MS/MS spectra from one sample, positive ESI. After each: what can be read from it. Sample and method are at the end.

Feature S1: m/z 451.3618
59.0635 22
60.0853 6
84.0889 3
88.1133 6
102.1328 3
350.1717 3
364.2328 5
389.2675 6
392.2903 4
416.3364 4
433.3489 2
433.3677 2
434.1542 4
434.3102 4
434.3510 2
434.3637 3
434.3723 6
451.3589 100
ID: Not annotated. tR 3.3 min.

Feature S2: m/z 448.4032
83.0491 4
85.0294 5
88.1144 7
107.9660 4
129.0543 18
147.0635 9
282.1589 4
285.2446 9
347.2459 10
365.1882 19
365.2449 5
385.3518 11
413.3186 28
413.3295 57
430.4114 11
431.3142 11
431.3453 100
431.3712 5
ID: Unassigned. tR 3.4 min.

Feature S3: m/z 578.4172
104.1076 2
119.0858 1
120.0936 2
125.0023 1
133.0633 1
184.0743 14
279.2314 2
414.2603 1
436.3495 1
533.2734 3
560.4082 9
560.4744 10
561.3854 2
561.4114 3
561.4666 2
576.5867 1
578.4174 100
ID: Lipid: LPC 22:1 (C30H60NO7P, [M+H]+). The chain is known only by its carbons and double bonds. tR 3.4 min.
Annotated peaks: m/z 104.1076 C5H14NO+; m/z 119.0858 C9H11+; m/z 184.0743 C5H15NO4P+; m/z 279.2314 C18H31O2+; m/z 414.2603 C18H41NO7P+ (C12H20 lost); m/z 560.4082 C30H59NO6P+ (H2O lost); m/z 578.4174 precursor

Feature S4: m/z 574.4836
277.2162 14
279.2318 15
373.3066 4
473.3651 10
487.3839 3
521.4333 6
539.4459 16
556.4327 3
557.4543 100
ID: Ion formula C36H64NO4+; adduct and structure open. tR 3.5 min.
Annotated peaks: m/z 277.2162 C18H29O2+; m/z 279.2318 C18H31O2+; m/z 473.3651 C30H49O4+ (C6H15N lost); m/z 521.4333 C36H57O2+ (2 H2O + NH3 lost); m/z 539.4459 C36H59O3+ (H2O + NH3 lost); m/z 557.4543 C36H61O4+ (NH3 lost)

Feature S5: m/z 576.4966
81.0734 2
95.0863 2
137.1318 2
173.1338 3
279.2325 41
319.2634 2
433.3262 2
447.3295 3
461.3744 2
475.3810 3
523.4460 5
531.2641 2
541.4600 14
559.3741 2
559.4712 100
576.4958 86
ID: Ion C36H66NO4+, likely [M+NH4]+ of C36H62O4; structure open. tR 3.8 min.
Annotated peaks: m/z 279.2325 C18H31O2+; m/z 541.4600 C36H61O3+ (H2O + NH3 lost); m/z 559.4712 C36H63O4+ (NH3 lost); m/z 576.4958 precursor

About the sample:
Species: Homo sapiens
Sample metadata: treatment: peak exercise; clinical group: healthy control; method: reversed-phase LC-MS, positive mode, QTOF; material: plasma
Data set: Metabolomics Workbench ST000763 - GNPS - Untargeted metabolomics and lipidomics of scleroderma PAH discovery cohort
